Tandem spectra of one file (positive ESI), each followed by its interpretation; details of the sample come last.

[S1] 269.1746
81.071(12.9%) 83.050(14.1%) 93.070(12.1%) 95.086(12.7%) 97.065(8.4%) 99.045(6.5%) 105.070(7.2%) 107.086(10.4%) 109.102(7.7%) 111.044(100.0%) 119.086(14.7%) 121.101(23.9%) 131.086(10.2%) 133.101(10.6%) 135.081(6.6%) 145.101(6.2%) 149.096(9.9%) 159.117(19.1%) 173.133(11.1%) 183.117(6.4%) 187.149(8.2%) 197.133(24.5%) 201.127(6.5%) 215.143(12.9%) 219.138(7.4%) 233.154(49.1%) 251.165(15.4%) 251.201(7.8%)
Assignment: C15H25O4+; most likely C15H24O4 as [M+H]+. No structure assigned. Estimated probability 0.73. Observed at 508 s.
Fragment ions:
- 81.071 C6H9+
- 83.050 C5H7O+
- 93.070 C7H9+
- 95.086 C7H11+
- 97.065 C6H9O+
- 99.045 C5H7O2+
- 105.070 C8H9+
- 107.086 C8H11+
- 109.102 C8H13+
- 111.044 C6H7O2+
- 119.086 C9H11+
- 121.101 C9H13+
- 131.086 C10H11+
- 133.101 C10H13+
- 135.081 C9H11O+
- 145.101 C11H13+
- 149.096 C10H13O+
- 159.117 C12H15+
- 173.133 C13H17+
- 183.117 C14H15+
- 187.149 C14H19+
- 197.133 C15H17+
- 201.127 C14H17O+
- 215.143 C15H19O+
- 219.138 C14H19O2+
- 233.154 C15H21O2+
- 251.165 C15H23O3+

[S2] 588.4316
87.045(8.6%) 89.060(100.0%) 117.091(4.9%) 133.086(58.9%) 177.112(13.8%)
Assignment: C28H62NO11+; most likely C28H58O11 as [M+NH4]+. No structure assigned. Likely class: Organooxygen compounds. Estimated probability 0.96. Observed at 572 s.
Chance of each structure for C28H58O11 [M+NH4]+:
- CCCCCCCCOCCOCCOCCOCCOCCOCCOCCOCCOCCOCCO, p=35%
- CCCCC(CC)COCCOCCOCCOCCOCCOCCOCCOCCOCCOCCO, p=7%
- other, p=58%
Fragment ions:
- 87.045 C4H7O2+
- 89.060 C4H9O2+
- 117.091 C6H13O2+
- 133.086 C6H13O3+
- 177.112 C8H17O4+

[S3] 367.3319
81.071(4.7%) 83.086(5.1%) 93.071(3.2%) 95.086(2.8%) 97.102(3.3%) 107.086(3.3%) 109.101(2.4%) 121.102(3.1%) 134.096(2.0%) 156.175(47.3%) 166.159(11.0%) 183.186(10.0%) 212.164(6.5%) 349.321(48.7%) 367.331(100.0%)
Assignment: Ion formula C22H43N2O2+; adduct and structure open. Estimated probability 0.99. Observed at 568 s.
Fragment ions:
- 81.071 C6H9+
- 83.086 C6H11+
- 93.071 C7H9+
- 95.086 C7H11+
- 97.102 C7H13+
- 107.086 C8H11+
- 109.101 C8H13+
- 121.102 C9H13+
- 134.096 C9H12N+
- 156.175 C10H22N+
- 166.159 C11H20N+
- 183.186 C11H23N2+
- 212.164 C12H22NO2+
- 349.321 C22H41N2O+
- 367.331 C22H43N2O2+ (precursor)

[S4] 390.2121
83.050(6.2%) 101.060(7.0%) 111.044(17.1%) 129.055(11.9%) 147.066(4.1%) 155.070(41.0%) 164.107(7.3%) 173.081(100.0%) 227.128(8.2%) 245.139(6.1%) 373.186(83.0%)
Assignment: C18H32NO8+; most likely C18H28O8 as [M+NH4]+. No structure assigned. Likely class: Carboxylic acids and derivatives. Estimated probability 1.00. Observed at 516 s.
Chance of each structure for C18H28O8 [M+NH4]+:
- O=C1CCCCC(=O)OCCOC(=O)CCCCC(=O)OCCCCO1 (in silico), p=11%
- other, p=89%
Fragment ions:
- 83.050 C5H7O+
- 101.060 C5H9O2+
- 111.044 C6H7O2+
- 129.055 C6H9O3+
- 147.066 C6H11O4+
- 155.070 C8H11O3+
- 164.107 C10H14NO+
- 173.081 C8H13O4+
- 227.128 C12H19O4+
- 245.139 C12H21O5+
- 373.186 C18H29O8+

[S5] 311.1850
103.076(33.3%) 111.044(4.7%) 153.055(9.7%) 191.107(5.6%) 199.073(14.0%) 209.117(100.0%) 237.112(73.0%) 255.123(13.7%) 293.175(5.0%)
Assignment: Tentative composition C17H27O5+. Estimated probability 0.83. Observed at 545 s.
Fragment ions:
- 103.076 C5H11O2+
- 111.044 C6H7O2+
- 153.055 C8H9O3+
- 191.107 C12H15O2+
- 209.117 C12H17O3+
- 237.112 C13H17O4+
- 255.123 C13H19O5+

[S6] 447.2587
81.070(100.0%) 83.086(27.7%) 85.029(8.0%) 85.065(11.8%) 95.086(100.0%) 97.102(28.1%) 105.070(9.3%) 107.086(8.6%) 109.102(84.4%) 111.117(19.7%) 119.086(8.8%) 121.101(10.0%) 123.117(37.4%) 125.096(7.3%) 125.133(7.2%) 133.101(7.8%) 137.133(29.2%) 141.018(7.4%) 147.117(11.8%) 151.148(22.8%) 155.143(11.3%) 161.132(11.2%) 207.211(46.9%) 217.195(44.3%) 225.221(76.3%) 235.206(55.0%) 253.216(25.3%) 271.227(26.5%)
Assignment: Tentative composition C22H39O9+. Estimated probability 0.86. Observed at 555 s.
Fragment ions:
- 81.070 C6H9+
- 83.086 C6H11+
- 85.029 C4H5O2+
- 85.065 C5H9O+
- 95.086 C7H11+
- 97.102 C7H13+
- 105.070 C8H9+
- 107.086 C8H11+
- 109.102 C8H13+
- 111.117 C8H15+
- 119.086 C9H11+
- 121.101 C9H13+
- 123.117 C9H15+
- 125.096 C8H13O+
- 125.133 C9H17+
- 133.101 C10H13+
- 137.133 C10H17+
- 141.018 C6H5O4+
- 147.117 C11H15+
- 151.148 C11H19+
- 155.143 C10H19O+
- 161.132 C12H17+
- 207.211 C15H27+
- 217.195 C16H25+
- 225.221 C15H29O+
- 235.206 C16H27O+
- 253.216 C16H29O2+
- 271.227 C16H31O3+

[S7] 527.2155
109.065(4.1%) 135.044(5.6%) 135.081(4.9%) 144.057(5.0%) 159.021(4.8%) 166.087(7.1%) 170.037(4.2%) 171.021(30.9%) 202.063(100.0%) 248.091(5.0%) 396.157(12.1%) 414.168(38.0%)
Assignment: No annotation. Observed at 505 s.

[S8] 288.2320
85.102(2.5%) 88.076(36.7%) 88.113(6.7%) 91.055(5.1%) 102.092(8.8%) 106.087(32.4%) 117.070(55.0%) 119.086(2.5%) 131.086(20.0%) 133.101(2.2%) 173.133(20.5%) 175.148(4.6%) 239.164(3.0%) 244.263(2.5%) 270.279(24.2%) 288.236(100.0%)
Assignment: Ion formula C19H30NO+; adduct and structure open. Estimated probability 0.99. Observed at 558 s.
Fragment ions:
- 85.102 C6H13+
- 88.076 C4H10NO+
- 88.113 C5H14N+
- 91.055 C7H7+
- 102.092 C5H12NO+
- 117.070 C9H9+
- 119.086 C9H11+
- 131.086 C10H11+
- 133.101 C10H13+
- 173.133 C13H17+
- 175.148 C13H19+
- 288.236 C19H30NO+ (precursor)

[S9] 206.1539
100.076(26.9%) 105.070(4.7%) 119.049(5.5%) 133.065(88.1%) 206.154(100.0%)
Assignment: C13H20NO+; most likely C13H19NO as [M+H]+. No structure assigned. Likely class: Benzene and substituted derivatives. Estimated probability 0.99. Observed at 499 s.
Fragment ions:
- 100.076 C5H10NO+
- 105.070 C8H9+
- 119.049 C8H7O+
- 133.065 C9H9O+
- 206.154 C13H20NO+ (precursor)

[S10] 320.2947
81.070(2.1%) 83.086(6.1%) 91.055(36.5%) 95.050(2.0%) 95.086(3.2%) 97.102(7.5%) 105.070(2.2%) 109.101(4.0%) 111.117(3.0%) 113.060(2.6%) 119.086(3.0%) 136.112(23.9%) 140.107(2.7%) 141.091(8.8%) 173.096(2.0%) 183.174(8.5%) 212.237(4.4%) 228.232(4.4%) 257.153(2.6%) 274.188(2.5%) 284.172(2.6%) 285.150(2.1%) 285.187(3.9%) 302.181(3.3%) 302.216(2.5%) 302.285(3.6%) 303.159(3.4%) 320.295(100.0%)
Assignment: C21H38NO+; most likely C21H38NO as [M]+. No structure assigned. Likely class: Benzene and substituted derivatives. Estimated probability 0.73. Observed at 536 s.
Fragment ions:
- 81.070 C6H9+
- 83.086 C6H11+
- 91.055 C7H7+
- 95.050 C6H7O+
- 95.086 C7H11+
- 97.102 C7H13+
- 105.070 C8H9+
- 109.101 C8H13+
- 111.117 C8H15+
- 119.086 C9H11+
- 136.112 C9H14N+
- 140.107 C8H14NO+
- 183.174 C12H23O+
- 212.237 C14H30N+
- 228.232 C14H30NO+
- 302.285 C21H36N+
- 320.295 C21H38NO+ (precursor)

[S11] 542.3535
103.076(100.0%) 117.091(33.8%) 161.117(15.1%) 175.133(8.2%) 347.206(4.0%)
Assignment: C25H52NO11+; most likely C25H48O11 as [M+NH4]+. No structure assigned. Estimated probability 0.96. Observed at 531 s.
Fragment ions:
- 103.076 C5H11O2+
- 117.091 C6H13O2+
- 161.117 C8H17O3+
- 175.133 C9H19O3+

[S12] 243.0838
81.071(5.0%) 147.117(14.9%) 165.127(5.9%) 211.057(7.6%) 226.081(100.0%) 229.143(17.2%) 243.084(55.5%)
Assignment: Precursor ion composition C15H15OS+; no structure assigned. Observed at 532 s.
Fragment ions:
- 81.071 C6H9+
- 211.057 C14H11S+
- 226.081 C15H14S+•
- 243.084 C15H15OS+ (precursor)

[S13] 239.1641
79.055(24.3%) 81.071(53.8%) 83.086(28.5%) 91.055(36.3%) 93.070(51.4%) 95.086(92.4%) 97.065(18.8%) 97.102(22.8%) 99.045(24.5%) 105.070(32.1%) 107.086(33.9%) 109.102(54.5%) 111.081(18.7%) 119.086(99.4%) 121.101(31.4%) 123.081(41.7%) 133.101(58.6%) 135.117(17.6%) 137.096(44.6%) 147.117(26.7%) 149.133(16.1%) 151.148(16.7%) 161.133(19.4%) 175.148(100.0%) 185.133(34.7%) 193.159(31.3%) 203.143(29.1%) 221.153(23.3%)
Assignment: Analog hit: Brassylic acid | O=C(O)CCCCCCCCCCCC(=O)O | [M+H-H2O]+ | delta +12.0000 | +C. That gives C14H23O3+. The scaffold is a hypothesis. Observed at 510 s.
Fragment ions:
- 79.055 C6H7+
- 81.071 C6H9+
- 83.086 C6H11+
- 91.055 C7H7+
- 93.070 C7H9+
- 95.086 C7H11+
- 97.065 C6H9O+
- 97.102 C7H13+
- 105.070 C8H9+
- 107.086 C8H11+
- 109.102 C8H13+
- 111.081 C7H11O+
- 119.086 C9H11+
- 121.101 C9H13+
- 123.081 C8H11O+
- 133.101 C10H13+
- 135.117 C10H15+
- 137.096 C9H13O+
- 147.117 C11H15+
- 149.133 C11H17+
- 161.133 C12H17+
- 175.148 C13H19+
- 185.133 C14H17+
- 193.159 C13H21O+
- 203.143 C14H19O+
- 221.153 C14H21O2+

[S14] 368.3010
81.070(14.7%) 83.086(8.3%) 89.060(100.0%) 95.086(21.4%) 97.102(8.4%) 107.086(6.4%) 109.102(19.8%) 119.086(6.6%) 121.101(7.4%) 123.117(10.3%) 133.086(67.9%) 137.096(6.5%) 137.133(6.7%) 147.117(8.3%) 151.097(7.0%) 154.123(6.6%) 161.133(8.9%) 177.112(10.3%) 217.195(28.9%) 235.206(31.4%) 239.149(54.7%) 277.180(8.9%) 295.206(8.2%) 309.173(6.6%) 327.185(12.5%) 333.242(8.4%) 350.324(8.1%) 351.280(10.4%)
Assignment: C18H42NO6+; most likely C18H38O6 as [M+NH4]+. No structure assigned. Likely class: Organooxygen compounds. Estimated probability 0.94. Observed at 566 s.
Chance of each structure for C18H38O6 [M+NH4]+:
- 3,6,9,12,15-Pentaoxatricosan-1-ol, CCCCCCCCOCCOCCOCCOCCOCCO, p=43%
- other, p=57%
Fragment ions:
- 81.070 C6H9+
- 83.086 C6H11+
- 89.060 C4H9O2+
- 95.086 C7H11+
- 97.102 C7H13+
- 107.086 C8H11+
- 109.102 C8H13+
- 119.086 C9H11+
- 121.101 C9H13+
- 123.117 C9H15+
- 133.086 C6H13O3+
- 137.096 C9H13O+
- 137.133 C10H17+
- 147.117 C11H15+
- 151.097 C6H15O4+
- 154.123 C9H16NO+
- 161.133 C12H17+
- 177.112 C8H17O4+
- 235.206 C16H27O+
- 239.149 C10H23O6+

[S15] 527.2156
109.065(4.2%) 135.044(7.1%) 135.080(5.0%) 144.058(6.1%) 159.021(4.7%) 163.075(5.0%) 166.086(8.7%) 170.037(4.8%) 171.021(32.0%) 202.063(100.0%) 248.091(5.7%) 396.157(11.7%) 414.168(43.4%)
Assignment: Unknown. Observed at 499 s.

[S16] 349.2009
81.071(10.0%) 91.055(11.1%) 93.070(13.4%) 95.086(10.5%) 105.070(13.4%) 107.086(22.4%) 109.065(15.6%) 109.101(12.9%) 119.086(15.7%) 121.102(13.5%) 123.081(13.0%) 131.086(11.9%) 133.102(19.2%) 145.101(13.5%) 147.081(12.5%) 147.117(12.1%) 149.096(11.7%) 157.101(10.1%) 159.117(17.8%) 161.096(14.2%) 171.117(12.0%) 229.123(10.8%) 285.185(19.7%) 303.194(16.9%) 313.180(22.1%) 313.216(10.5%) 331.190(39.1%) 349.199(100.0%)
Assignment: Unassigned. Observed at 501 s.

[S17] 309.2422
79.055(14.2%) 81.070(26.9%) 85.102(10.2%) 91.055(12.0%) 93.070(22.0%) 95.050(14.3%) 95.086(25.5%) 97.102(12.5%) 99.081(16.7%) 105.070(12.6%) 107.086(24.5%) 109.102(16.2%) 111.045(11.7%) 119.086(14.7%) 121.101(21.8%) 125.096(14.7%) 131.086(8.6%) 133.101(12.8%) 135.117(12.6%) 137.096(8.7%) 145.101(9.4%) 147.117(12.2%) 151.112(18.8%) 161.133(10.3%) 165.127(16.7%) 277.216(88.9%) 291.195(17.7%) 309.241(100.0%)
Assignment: No confident match or formula. Observed at 571 s.

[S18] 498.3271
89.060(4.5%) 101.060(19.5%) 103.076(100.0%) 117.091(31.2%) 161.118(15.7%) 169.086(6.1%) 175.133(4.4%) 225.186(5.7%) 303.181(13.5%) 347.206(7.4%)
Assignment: C23H48NO10+; most likely C23H44O10 as [M+NH4]+. No structure assigned. Estimated probability 0.94. Observed at 518 s.
Fragment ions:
- 89.060 C4H9O2+
- 101.060 C5H9O2+
- 103.076 C5H11O2+
- 117.091 C6H13O2+
- 161.118 C8H17O3+
- 169.086 C9H13O3+
- 175.133 C9H19O3+
- 225.186 C14H25O2+

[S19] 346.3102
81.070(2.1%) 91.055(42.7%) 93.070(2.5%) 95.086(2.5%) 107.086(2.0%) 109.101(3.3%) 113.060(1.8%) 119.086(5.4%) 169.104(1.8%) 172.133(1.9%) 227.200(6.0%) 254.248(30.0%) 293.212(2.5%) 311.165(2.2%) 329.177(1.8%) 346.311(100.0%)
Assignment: C23H40NO+; most likely C23H40NO as [M]+. No structure assigned. Likely class: Benzene and substituted derivatives. Estimated probability 0.81. Observed at 560 s.
Chance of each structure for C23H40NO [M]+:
- CC(=O)CCCCCCCCCCCC[N+](C)(C)Cc1ccccc1, p=6%
- CCCCCCCCCCCC(=O)CC[N+](C)(C)Cc1ccccc1 (in silico), p=4%
- CCCCCCCCC(=O)CCCCC[N+](C)(C)Cc1ccccc1 (in silico), p=3%
- other, p=87%
Fragment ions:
- 81.070 C6H9+
- 91.055 C7H7+
- 93.070 C7H9+
- 95.086 C7H11+
- 107.086 C8H11+
- 109.101 C8H13+
- 119.086 C9H11+
- 254.248 C16H32NO+
- 346.311 C23H40NO+ (precursor)

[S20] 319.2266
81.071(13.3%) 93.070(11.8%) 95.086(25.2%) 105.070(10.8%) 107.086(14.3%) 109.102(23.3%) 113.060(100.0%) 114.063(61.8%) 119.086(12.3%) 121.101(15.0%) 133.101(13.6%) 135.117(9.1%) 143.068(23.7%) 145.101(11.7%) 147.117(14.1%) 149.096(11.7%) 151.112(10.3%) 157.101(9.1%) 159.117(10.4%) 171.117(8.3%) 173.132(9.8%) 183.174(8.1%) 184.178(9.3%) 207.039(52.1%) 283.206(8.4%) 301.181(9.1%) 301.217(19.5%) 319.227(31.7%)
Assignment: Ion formula C20H31O3+; adduct and structure open. Estimated probability 1.00. Observed at 562 s.
Fragment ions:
- 81.071 C6H9+
- 93.070 C7H9+
- 95.086 C7H11+
- 105.070 C8H9+
- 107.086 C8H11+
- 109.102 C8H13+
- 113.060 C6H9O2+
- 119.086 C9H11+
- 121.101 C9H13+
- 133.101 C10H13+
- 135.117 C10H15+
- 145.101 C11H13+
- 147.117 C11H15+
- 149.096 C10H13O+
- 151.112 C10H15O+
- 157.101 C12H13+
- 159.117 C12H15+
- 171.117 C13H15+
- 173.132 C13H17+
- 183.174 C12H23O+
- 283.206 C20H27O+
- 301.217 C20H29O2+
- 319.227 C20H31O3+ (precursor)

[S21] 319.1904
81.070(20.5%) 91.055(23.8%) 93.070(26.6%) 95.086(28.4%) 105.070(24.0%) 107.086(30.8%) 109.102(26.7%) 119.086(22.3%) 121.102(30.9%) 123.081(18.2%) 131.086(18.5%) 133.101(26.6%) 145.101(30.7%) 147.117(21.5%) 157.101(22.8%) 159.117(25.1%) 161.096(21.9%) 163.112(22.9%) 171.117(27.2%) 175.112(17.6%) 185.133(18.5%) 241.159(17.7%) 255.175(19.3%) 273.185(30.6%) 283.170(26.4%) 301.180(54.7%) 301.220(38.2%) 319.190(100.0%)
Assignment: Ion formula C19H27O4+; adduct and structure open. Estimated probability 1.00. Observed at 498 s.
Fragment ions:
- 81.070 C6H9+
- 91.055 C7H7+
- 93.070 C7H9+
- 95.086 C7H11+
- 105.070 C8H9+
- 107.086 C8H11+
- 109.102 C8H13+
- 119.086 C9H11+
- 121.102 C9H13+
- 123.081 C8H11O+
- 131.086 C10H11+
- 133.101 C10H13+
- 145.101 C11H13+
- 147.117 C11H15+
- 157.101 C12H13+
- 159.117 C12H15+
- 161.096 C11H13O+
- 163.112 C11H15O+
- 171.117 C13H15+
- 175.112 C12H15O+
- 185.133 C14H17+
- 241.159 C17H21O+
- 255.175 C18H23O+
- 273.185 C18H25O2+
- 283.170 C19H23O2+
- 301.180 C19H25O3+
- 319.190 C19H27O4+ (precursor)

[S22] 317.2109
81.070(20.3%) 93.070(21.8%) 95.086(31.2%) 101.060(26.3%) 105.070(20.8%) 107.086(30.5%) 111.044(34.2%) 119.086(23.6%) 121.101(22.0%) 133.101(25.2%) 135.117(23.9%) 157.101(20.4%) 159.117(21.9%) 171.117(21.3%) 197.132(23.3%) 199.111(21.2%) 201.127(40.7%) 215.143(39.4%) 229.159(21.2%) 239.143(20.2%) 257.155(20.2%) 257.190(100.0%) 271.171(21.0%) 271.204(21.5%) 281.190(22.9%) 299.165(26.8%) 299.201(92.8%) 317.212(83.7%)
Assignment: Ion formula C20H29O3+; adduct and structure open. Estimated probability 1.00. Observed at 512 s.
Fragment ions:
- 81.070 C6H9+
- 93.070 C7H9+
- 95.086 C7H11+
- 101.060 C5H9O2+
- 105.070 C8H9+
- 107.086 C8H11+
- 111.044 C6H7O2+
- 119.086 C9H11+
- 121.101 C9H13+
- 133.101 C10H13+
- 135.117 C10H15+
- 157.101 C12H13+
- 159.117 C12H15+
- 171.117 C13H15+
- 197.132 C15H17+
- 201.127 C14H17O+
- 215.143 C15H19O+
- 229.159 C16H21O+
- 239.143 C17H19O+
- 257.155 C17H21O2+
- 257.190 C18H25O+
- 281.190 C20H25O+
- 299.201 C20H27O2+
- 317.212 C20H29O3+ (precursor)

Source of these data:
Source given for the study: environmental samples
Acquired on: Q Exactive
Preparation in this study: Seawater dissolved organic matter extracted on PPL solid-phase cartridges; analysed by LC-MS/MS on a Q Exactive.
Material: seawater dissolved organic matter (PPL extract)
Setting: coastal survey (MBHUI)
Extract: PPL solid phase extraction
Title: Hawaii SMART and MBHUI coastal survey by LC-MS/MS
